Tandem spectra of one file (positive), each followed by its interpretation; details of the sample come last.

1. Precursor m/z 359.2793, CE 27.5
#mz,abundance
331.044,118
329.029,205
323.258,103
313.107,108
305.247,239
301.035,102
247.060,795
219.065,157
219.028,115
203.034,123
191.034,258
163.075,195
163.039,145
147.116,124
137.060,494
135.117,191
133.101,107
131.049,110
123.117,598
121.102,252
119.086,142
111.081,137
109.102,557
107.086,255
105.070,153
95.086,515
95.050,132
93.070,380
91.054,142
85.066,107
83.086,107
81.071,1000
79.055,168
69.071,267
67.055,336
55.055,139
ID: The ion is C20H39O5+. Estimated probability 1.00.
Assigned peaks: 323.258 C20H35O3+ loss of 2 H2O; 305.247 C20H33O2+ loss of 3 H2O; 163.075 C10H11O2+; 147.116 C11H15+; 137.060 C8H9O2+; 135.117 C10H15+; 133.101 C10H13+; 131.049 C9H7O+; 123.117 C9H15+; 121.102 C9H13+; 119.086 C9H11+; 111.081 C7H11O+; 109.102 C8H13+; 107.086 C8H11+; 105.070 C8H9+; 95.086 C7H11+; 95.050 C6H7O+; 93.070 C7H9+; 91.054 C7H7+; 85.066 C5H9O+; 83.086 C6H11+; 81.071 C6H9+; 79.055 C6H7+; 69.071 C5H9+; 67.055 C5H7+; 55.055 C4H7+

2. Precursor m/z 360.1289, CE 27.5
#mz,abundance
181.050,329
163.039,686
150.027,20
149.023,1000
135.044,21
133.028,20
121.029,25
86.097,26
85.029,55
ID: The ion is C15H22NO9+. Class: Organooxygen compounds. Estimated probability 1.00.
Assigned peaks: 181.050 C9H9O4+; 163.039 C9H7O3+; 149.023 C8H5O3+; 85.029 C4H5O2+

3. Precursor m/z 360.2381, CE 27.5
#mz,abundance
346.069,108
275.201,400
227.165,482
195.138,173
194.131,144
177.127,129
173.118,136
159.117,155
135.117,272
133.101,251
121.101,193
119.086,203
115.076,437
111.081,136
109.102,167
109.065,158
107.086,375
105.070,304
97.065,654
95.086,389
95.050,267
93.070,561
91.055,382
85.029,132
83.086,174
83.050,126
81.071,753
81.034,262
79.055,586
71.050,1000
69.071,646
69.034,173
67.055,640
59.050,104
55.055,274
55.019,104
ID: Likely formula C18H30O6 ([M+NH4]+, ion C18H34NO6+). Estimated probability 0.94.
Assigned peaks: 227.165 C13H23O3+; 195.138 C12H19O2+; 194.131 C12H18O2+•; 177.127 C12H17O+; 173.118 C9H17O3+; 159.117 C12H15+; 135.117 C10H15+; 133.101 C10H13+; 121.101 C9H13+; 119.086 C9H11+; 115.076 C6H11O2+; 111.081 C7H11O+; 109.102 C8H13+; 109.065 C7H9O+; 107.086 C8H11+; 105.070 C8H9+; 97.065 C6H9O+; 95.086 C7H11+; 95.050 C6H7O+; 93.070 C7H9+; 91.055 C7H7+; 85.029 C4H5O2+; 83.086 C6H11+; 83.050 C5H7O+; 81.071 C6H9+; 81.034 C5H5O+; 79.055 C6H7+; 71.050 C4H7O+; 69.071 C5H9+; 69.034 C4H5O+; 67.055 C5H7+; 59.050 C3H7O+; 55.055 C4H7+; 55.019 C3H3O+

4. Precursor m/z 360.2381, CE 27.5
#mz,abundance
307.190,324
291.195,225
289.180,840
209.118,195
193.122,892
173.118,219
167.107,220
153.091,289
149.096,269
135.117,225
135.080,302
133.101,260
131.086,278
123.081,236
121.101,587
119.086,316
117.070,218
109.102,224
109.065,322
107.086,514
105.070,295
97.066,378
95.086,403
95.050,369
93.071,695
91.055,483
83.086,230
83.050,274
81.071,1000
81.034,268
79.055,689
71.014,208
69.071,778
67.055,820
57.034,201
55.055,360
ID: Likely formula C18H30O6 ([M+NH4]+, ion C18H34NO6+). Estimated probability 0.96.
Assigned peaks: 307.190 C18H27O4+ loss of 2 H2O + NH3; 289.180 C18H25O3+ loss of H9NO3; 193.122 C12H17O2+; 173.118 C9H17O3+; 167.107 C10H15O2+; 153.091 C9H13O2+; 149.096 C10H13O+; 135.117 C10H15+; 135.080 C9H11O+; 133.101 C10H13+; 131.086 C10H11+; 123.081 C8H11O+; 121.101 C9H13+; 119.086 C9H11+; 117.070 C9H9+; 109.102 C8H13+; 109.065 C7H9O+; 107.086 C8H11+; 105.070 C8H9+; 97.066 C6H9O+; 95.086 C7H11+; 95.050 C6H7O+; 93.071 C7H9+; 91.055 C7H7+; 83.086 C6H11+; 83.050 C5H7O+; 81.071 C6H9+; 81.034 C5H5O+; 79.055 C6H7+; 71.014 C3H3O2+; 69.071 C5H9+; 67.055 C5H7+; 57.034 C3H5O+; 55.055 C4H7+

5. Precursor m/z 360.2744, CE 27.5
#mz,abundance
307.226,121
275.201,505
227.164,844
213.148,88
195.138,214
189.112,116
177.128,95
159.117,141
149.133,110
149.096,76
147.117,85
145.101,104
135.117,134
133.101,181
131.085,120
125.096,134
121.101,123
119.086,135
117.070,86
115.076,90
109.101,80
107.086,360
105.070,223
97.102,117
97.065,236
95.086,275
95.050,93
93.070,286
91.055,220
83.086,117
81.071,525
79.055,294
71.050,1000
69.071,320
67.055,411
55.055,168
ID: Likely formula C19H34O5 ([M+NH4]+, ion C19H38NO5+). Estimated probability 0.96.
Assigned peaks: 275.201 C18H27O2+ loss of CH11NO3; 227.164 C13H23O3+; 213.148 C12H21O3+; 195.138 C12H19O2+; 189.112 C9H17O4+; 177.128 C12H17O+; 159.117 C12H15+; 149.133 C11H17+; 149.096 C10H13O+; 147.117 C11H15+; 145.101 C11H13+; 135.117 C10H15+; 133.101 C10H13+; 131.085 C10H11+; 125.096 C8H13O+; 121.101 C9H13+; 119.086 C9H11+; 117.070 C9H9+; 115.076 C6H11O2+; 109.101 C8H13+; 107.086 C8H11+; 105.070 C8H9+; 97.102 C7H13+; 97.065 C6H9O+; 95.086 C7H11+; 95.050 C6H7O+; 93.070 C7H9+; 91.055 C7H7+; 83.086 C6H11+; 81.071 C6H9+; 79.055 C6H7+; 71.050 C4H7O+; 69.071 C5H9+; 67.055 C5H7+; 55.055 C4H7+

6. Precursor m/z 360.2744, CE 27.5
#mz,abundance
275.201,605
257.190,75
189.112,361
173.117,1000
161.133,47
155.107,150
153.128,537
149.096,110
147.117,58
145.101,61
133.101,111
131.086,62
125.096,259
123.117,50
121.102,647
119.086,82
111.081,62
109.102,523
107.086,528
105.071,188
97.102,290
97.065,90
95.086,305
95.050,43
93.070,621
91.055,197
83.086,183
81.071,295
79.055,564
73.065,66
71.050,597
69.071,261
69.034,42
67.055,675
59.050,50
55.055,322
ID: Likely formula C19H34O5 ([M+NH4]+, ion C19H38NO5+). Class: Fatty Acyls. Estimated probability 0.96.
Assigned peaks: 275.201 C18H27O2+ loss of CH11NO3; 257.190 C18H25O+; 189.112 C9H17O4+; 173.117 C9H17O3+; 161.133 C12H17+; 155.107 C9H15O2+; 153.128 C10H17O+; 149.096 C10H13O+; 147.117 C11H15+; 145.101 C11H13+; 133.101 C10H13+; 131.086 C10H11+; 125.096 C8H13O+; 123.117 C9H15+; 121.102 C9H13+; 119.086 C9H11+; 111.081 C7H11O+; 109.102 C8H13+; 107.086 C8H11+; 105.071 C8H9+; 97.102 C7H13+; 97.065 C6H9O+; 95.086 C7H11+; 95.050 C6H7O+; 93.070 C7H9+; 91.055 C7H7+; 83.086 C6H11+; 81.071 C6H9+; 79.055 C6H7+; 73.065 C4H9O+; 71.050 C4H7O+; 69.071 C5H9+; 69.034 C4H5O+; 67.055 C5H7+; 59.050 C3H7O+; 55.055 C4H7+

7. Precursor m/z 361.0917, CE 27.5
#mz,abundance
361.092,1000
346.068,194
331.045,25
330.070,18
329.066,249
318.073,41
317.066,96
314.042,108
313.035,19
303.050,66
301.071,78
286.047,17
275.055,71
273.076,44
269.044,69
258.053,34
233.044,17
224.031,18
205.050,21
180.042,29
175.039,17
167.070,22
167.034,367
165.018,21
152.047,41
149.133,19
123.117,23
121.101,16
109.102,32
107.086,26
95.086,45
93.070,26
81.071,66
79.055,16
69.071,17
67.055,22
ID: Likely formula C18H16O8 ([M+H]+, ion C18H17O8+). Estimated probability 0.95.
Assigned peaks: 361.092 C18H17O8+ precursor; 346.068 C17H14O8+•; 331.045 C16H11O8+ loss of C2H6; 329.066 C17H13O7+ loss of CH4O; 317.066 C16H13O7+ loss of C2H4O; 314.042 C16H10O7+•; 313.035 C16H9O7+ loss of C2H8O; 303.050 C15H11O7+ loss of C3H6O; 301.071 C16H13O6+ loss of C2H4O2; 275.055 C14H11O6+ loss of C4H6O2; 273.076 C15H13O5+ loss of C3H4O3; 269.044 C15H9O5+ loss of C3H8O3; 233.044 C12H9O5+; 205.050 C11H9O4+; 175.039 C10H7O3+; 167.070 C9H11O3+; 167.034 C8H7O4+; 165.018 C8H5O4+; 152.047 C8H8O3+•; 107.086 C8H11+; 95.086 C7H11+; 93.070 C7H9+; 81.071 C6H9+; 79.055 C6H7+; 69.071 C5H9+; 67.055 C5H7+

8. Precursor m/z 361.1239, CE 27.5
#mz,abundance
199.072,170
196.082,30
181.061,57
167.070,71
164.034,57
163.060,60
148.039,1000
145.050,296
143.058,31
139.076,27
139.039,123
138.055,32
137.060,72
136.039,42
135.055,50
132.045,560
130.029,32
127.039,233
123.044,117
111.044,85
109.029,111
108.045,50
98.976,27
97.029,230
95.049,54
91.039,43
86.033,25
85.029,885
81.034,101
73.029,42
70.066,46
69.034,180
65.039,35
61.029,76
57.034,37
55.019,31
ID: Likely formula C14H17NO9 ([M+NH4]+, ion C14H21N2O9+). Estimated probability 0.95.
Assigned peaks: 199.072 C8H11N2O4+; 181.061 C8H9N2O3+; 167.070 C9H11O3+; 164.034 C8H6NO3+; 163.060 C6H11O5+; 148.039 C8H6NO2+; 145.050 C6H9O4+; 139.039 C7H7O3+; 137.060 C8H9O2+; 136.039 C7H6NO2+; 135.055 C7H7N2O+; 132.045 C8H6NO+; 127.039 C6H7O3+; 123.044 C7H7O2+; 111.044 C6H7O2+; 109.029 C6H5O2+; 108.045 C6H6NO+; 97.029 C5H5O2+; 95.049 C6H7O+; 91.039 C3H7O3+; 85.029 C4H5O2+; 81.034 C5H5O+; 73.029 C3H5O2+; 70.066 C4H8N+; 69.034 C4H5O+; 61.029 C2H5O2+
Possible structures for C14H17NO9 [M+NH4]+ (probability): N#CC(OOC1OC(CO)C(O)C(O)C1O)c1ccc(O)c(O)c1 (in silico), p=12%; O=C1C(OC2OC(CO)C(O)C(O)C2O)c2ccccc2ON1O, p=5%; O=C1C(O)Oc2ccccc2N1OC1OC(CO)C(O)C(O)C1O, p=4%; none of these, p=79%

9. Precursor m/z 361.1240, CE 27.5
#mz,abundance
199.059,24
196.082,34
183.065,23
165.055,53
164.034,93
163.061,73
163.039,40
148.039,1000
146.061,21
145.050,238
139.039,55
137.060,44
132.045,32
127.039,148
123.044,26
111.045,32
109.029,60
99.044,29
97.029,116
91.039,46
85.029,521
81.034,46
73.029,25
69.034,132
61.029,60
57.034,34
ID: Likely formula C14H17NO9 ([M+NH4]+, ion C14H21N2O9+). Estimated probability 0.95.
Assigned peaks: 165.055 C9H9O3+; 164.034 C8H6NO3+; 163.061 C6H11O5+; 163.039 C9H7O3+; 148.039 C8H6NO2+; 145.050 C6H9O4+; 139.039 C7H7O3+; 137.060 C8H9O2+; 127.039 C6H7O3+; 109.029 C6H5O2+; 97.029 C5H5O2+; 91.039 C3H7O3+; 85.029 C4H5O2+; 81.034 C5H5O+; 69.034 C4H5O+; 61.029 C2H5O2+
Possible structures for C14H17NO9 [M+NH4]+ (probability): N#CC(OOC1OC(CO)C(O)C(O)C1O)c1ccc(O)c(O)c1 (in silico), p=12%; O=C1C(OC2OC(CO)C(O)C(O)C2O)c2ccccc2ON1O, p=5%; O=C1C(O)Oc2ccccc2N1OC1OC(CO)C(O)C(O)C1O, p=4%; none of these, p=79%

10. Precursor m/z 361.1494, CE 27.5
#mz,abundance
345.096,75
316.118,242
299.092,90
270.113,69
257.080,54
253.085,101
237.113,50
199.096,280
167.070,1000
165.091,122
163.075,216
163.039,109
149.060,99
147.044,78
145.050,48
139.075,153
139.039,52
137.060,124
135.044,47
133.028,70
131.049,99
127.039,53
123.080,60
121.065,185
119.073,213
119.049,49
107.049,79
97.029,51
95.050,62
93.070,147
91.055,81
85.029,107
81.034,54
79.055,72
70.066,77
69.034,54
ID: Likely formula C16H24O9 ([M+H]+, ion C16H25O9+). Estimated probability 0.92.
Assigned peaks: 257.080 C15H13O4+; 237.113 C13H17O4+; 199.096 C10H15O4+; 167.070 C9H11O3+; 165.091 C10H13O2+; 163.075 C10H11O2+; 163.039 C9H7O3+; 149.060 C9H9O2+; 147.044 C9H7O2+; 145.050 C6H9O4+; 139.075 C8H11O2+; 139.039 C7H7O3+; 137.060 C8H9O2+; 135.044 C8H7O2+; 133.028 C8H5O2+; 131.049 C9H7O+; 127.039 C6H7O3+; 123.080 C8H11O+; 121.065 C8H9O+; 119.049 C8H7O+; 107.049 C7H7O+; 97.029 C5H5O2+; 95.050 C6H7O+; 93.070 C7H9+; 91.055 C7H7+; 85.029 C4H5O2+; 81.034 C5H5O+; 79.055 C6H7+; 69.034 C4H5O+
Possible structures for C16H24O9 [M+H]+ (probability): COC(=O)C1=COC(OC2OC(CO)C(O)C(O)C2O)C2CCCC12 (in silico), p=14%; Deoxyloganic acid (Not validated), CC1CCC2C(C(=O)O)=COC(OC3OC(CO)C(O)C(O)C3O)C12, p=7%; none of these, p=79%

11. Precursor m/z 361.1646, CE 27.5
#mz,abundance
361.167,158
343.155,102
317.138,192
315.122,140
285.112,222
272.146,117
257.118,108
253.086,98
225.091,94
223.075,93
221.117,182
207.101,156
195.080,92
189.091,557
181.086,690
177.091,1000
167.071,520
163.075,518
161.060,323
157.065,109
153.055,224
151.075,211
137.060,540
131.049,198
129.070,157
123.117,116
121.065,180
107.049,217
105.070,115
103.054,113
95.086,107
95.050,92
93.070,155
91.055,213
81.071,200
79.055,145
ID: The ion is C20H25O6+. Estimated probability 1.00.
Assigned peaks: 361.167 C20H25O6+ precursor; 343.155 C20H23O5+ loss of H2O; 317.138 C18H21O5+ loss of C2H4O; 315.122 C18H19O5+ loss of C2H6O; 285.112 C17H17O4+ loss of C3H8O2; 257.118 C16H17O3+; 225.091 C15H13O2+; 221.117 C13H17O3+; 207.101 C12H15O3+; 195.080 C14H11O+; 189.091 C12H13O2+; 181.086 C10H13O3+; 177.091 C11H13O2+; 167.071 C9H11O3+; 163.075 C10H11O2+; 161.060 C10H9O2+; 157.065 C11H9O+; 153.055 C8H9O3+; 151.075 C9H11O2+; 137.060 C8H9O2+; 131.049 C9H7O+; 129.070 C10H9+; 123.117 C9H15+; 121.065 C8H9O+; 107.049 C7H7O+; 105.070 C8H9+; 103.054 C8H7+; 95.086 C7H11+; 95.050 C6H7O+; 93.070 C7H9+; 91.055 C7H7+; 81.071 C6H9+; 79.055 C6H7+

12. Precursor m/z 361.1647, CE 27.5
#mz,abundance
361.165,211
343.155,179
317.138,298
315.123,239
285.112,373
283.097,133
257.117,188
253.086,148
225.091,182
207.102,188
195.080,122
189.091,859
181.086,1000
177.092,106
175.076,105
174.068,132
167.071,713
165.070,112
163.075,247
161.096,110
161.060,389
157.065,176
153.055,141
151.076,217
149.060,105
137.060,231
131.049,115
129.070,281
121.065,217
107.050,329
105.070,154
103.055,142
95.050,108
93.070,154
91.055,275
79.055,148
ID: The ion is C20H25O6+. Estimated probability 1.00.
Assigned peaks: 361.165 C20H25O6+ precursor; 343.155 C20H23O5+ loss of H2O; 317.138 C18H21O5+ loss of C2H4O; 315.123 C18H19O5+ loss of C2H6O; 285.112 C17H17O4+ loss of C3H8O2; 283.097 C17H15O4+ loss of C3H10O2; 257.117 C16H17O3+; 225.091 C15H13O2+; 207.102 C12H15O3+; 195.080 C14H11O+; 189.091 C12H13O2+; 181.086 C10H13O3+; 177.092 C11H13O2+; 175.076 C11H11O2+; 174.068 C11H10O2+•; 167.071 C9H11O3+; 165.070 C13H9+; 163.075 C10H11O2+; 161.096 C11H13O+; 161.060 C10H9O2+; 157.065 C11H9O+; 153.055 C8H9O3+; 151.076 C9H11O2+; 149.060 C9H9O2+; 137.060 C8H9O2+; 131.049 C9H7O+; 129.070 C10H9+; 121.065 C8H9O+; 107.050 C7H7O+; 105.070 C8H9+; 103.055 C8H7+; 95.050 C6H7O+; 93.070 C7H9+; 91.055 C7H7+; 79.055 C6H7+

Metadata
Study organism: Macadamia ternifolia
Acquired on: Q Exactive
Project: Reference metabolome of Macadamia ternifolia, several tissues, redundant spectra removed
